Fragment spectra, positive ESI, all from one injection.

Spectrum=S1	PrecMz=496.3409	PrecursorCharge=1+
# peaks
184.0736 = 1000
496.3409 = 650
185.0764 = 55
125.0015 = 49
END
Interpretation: The ion is C24H51NO7P+. Likely class: Glycerophospholipids. Estimated probability 0.99. RT = 237 s

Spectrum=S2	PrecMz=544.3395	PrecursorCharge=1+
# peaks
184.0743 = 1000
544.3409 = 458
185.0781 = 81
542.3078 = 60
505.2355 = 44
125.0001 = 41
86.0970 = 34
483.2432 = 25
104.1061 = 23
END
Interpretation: Fragment formulas: 184.0743 C5H15NO4P+, 125.0001 C2H6O4P+. Fragments are those of a lysophosphatidylcholine. Mass fits LPC 20:4, C28H50NO7P, as [M+H]+. The chain is known only by its carbons and double bonds. RT = 228 s

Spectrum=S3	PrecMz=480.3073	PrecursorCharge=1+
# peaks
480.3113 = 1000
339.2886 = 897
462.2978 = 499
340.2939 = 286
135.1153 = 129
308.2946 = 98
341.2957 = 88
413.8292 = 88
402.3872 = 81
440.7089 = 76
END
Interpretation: Fragments: 462.2978 C23H45NO6P+, 339.2886 C21H39O3+, 308.2946 C20H38NO+. Fragments are those of a lysophosphatidylethanolamine. Mass fits LPE 18:1, C23H46NO7P, as [M+H]+. The chain is known only by its carbons and double bonds. RT = 256 s

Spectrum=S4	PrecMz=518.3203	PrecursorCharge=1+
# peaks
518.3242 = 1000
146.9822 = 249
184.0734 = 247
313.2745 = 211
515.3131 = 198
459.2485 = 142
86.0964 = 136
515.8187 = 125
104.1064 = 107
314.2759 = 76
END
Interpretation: The ion is C24H50NNaO7P+. Likely class: Glycerophospholipids. Estimated probability 0.99. RT = 239 s

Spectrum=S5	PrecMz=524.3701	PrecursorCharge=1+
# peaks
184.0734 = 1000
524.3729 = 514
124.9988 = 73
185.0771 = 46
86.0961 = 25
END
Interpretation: Peaks explained: 184.0734 C5H15NO4P+, 124.9988 C2H6O4P+. The ion is C26H55NO7P+. Likely class: Glycerophospholipids. Estimated probability 1.00. RT = 292 s

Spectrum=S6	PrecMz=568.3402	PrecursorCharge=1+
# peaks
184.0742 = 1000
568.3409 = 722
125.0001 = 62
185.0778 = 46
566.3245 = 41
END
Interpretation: The ion is C30H51NO7P+. Likely class: Glycerophospholipids. Estimated probability 0.99. RT = 227 s

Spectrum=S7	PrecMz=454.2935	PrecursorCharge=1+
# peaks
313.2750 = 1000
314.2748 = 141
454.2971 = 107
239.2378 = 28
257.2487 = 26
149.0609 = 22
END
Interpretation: Fragments are those of a lysophosphatidylethanolamine. Mass fits LPE 16:0, C21H44NO7P, as [M+H]+. RT = 235 s

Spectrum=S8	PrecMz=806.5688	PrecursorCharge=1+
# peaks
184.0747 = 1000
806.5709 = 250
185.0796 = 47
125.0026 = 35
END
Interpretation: Likely formula C46H80NO8P ([M+H]+, ion C46H81NO8P+). Likely class: Glycerophospholipids. Estimated probability 0.91. RT = 381 s

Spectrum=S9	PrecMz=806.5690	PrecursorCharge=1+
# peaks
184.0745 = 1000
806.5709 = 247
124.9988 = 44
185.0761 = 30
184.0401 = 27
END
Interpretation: Fragment formulas: 184.0745 C5H15NO4P+, 124.9988 C2H6O4P+. PC 38:6, C46H80NO8P, [M+H]+; phosphatidylcholine by its class-specific fragments. RT = 315 s

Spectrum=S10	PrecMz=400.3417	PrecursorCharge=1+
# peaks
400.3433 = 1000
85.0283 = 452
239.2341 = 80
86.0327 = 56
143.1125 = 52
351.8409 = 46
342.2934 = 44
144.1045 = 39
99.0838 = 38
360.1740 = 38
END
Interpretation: The ion is C23H46NO4+. Likely class: Fatty Acyls. Estimated probability 0.98. RT = 274 s

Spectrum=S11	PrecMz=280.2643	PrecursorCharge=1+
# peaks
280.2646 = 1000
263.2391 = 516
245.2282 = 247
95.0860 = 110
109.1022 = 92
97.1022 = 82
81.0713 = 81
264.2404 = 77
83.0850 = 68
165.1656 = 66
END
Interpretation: The ion is C18H34NO+. Estimated probability 1.00. RT = 336 s

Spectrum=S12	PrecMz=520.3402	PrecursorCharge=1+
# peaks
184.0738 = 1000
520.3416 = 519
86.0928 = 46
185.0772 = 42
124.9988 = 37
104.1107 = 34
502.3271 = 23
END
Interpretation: LPC 18:2, C26H50NO7P, [M+H]+ (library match). Class: lysophosphatidylcholine. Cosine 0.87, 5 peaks. RT = 222 s

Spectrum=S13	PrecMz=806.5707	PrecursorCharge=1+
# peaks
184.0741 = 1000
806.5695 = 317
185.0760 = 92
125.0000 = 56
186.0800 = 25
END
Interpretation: [M+H]+ of PC 38:6, C46H80NO8P (rule-based lipid annotation). RT = 350 s

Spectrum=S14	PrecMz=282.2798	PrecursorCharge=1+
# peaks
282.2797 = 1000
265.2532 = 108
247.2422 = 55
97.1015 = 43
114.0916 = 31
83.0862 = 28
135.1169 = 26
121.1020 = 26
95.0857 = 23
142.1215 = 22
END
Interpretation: The ion is C18H36NO+. Likely class: Fatty Acyls. Estimated probability 1.00. RT = 386 s

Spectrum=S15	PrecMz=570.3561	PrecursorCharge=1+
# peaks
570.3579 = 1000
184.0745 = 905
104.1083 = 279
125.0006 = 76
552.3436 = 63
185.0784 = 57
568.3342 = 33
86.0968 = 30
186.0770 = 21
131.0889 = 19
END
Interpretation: lysophosphatidylcholine; LPC 22:5; C30H52NO7P; [M+H]+. RT = 244 s

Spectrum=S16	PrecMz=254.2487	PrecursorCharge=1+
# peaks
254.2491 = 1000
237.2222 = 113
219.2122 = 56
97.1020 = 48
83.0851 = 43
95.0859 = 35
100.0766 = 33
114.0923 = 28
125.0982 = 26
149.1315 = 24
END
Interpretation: The ion is C16H32NO+. Likely class: Fatty Acyls. Estimated probability 1.00. RT = 310 s

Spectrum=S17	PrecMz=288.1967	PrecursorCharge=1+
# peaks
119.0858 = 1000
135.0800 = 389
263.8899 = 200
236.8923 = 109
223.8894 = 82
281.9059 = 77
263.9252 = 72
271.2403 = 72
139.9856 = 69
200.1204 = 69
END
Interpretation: The ion is C18H26NO2+. Estimated probability 0.92. RT = 354 s

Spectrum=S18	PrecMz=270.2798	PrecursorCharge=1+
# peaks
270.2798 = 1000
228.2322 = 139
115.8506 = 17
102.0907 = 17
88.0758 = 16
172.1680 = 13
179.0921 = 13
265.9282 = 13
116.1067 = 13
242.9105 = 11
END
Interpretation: Main product ions: 228.2322 C14H30NO+, 116.1067 C6H14NO+, 102.0907 C5H12NO+, 88.0758 C4H10NO+. Likely formula C17H35NO ([M+H]+, ion C17H36NO+). Estimated probability 0.97. RT = 398 s.
Structure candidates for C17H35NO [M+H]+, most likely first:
- N-propyltetradecanamide, CCCCCCCCCCCCCC(=O)NCCC (0.06)
- N-dodecylpentanamide, CCCCCCCCCCCCNC(=O)CCCC (0.04)
- not listed (0.90)

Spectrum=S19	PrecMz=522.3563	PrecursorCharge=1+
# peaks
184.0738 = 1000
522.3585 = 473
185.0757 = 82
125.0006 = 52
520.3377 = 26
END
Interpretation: The ion is C26H53NO7P+. Likely class: Glycerophospholipids. Estimated probability 1.00. RT = 254 s

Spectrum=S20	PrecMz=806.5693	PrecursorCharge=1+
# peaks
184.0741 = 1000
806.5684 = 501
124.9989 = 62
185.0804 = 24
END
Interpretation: Likely formula C46H80NO8P ([M+H]+, ion C46H81NO8P+). Likely class: Glycerophospholipids. Estimated probability 0.94. RT = 414 s

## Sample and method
Sample origin: Mus musculus
Mass spectrometer: Bruker impact HD (Q-TOF)
Run details: material: serum; time: embryonic day 17.5
Title: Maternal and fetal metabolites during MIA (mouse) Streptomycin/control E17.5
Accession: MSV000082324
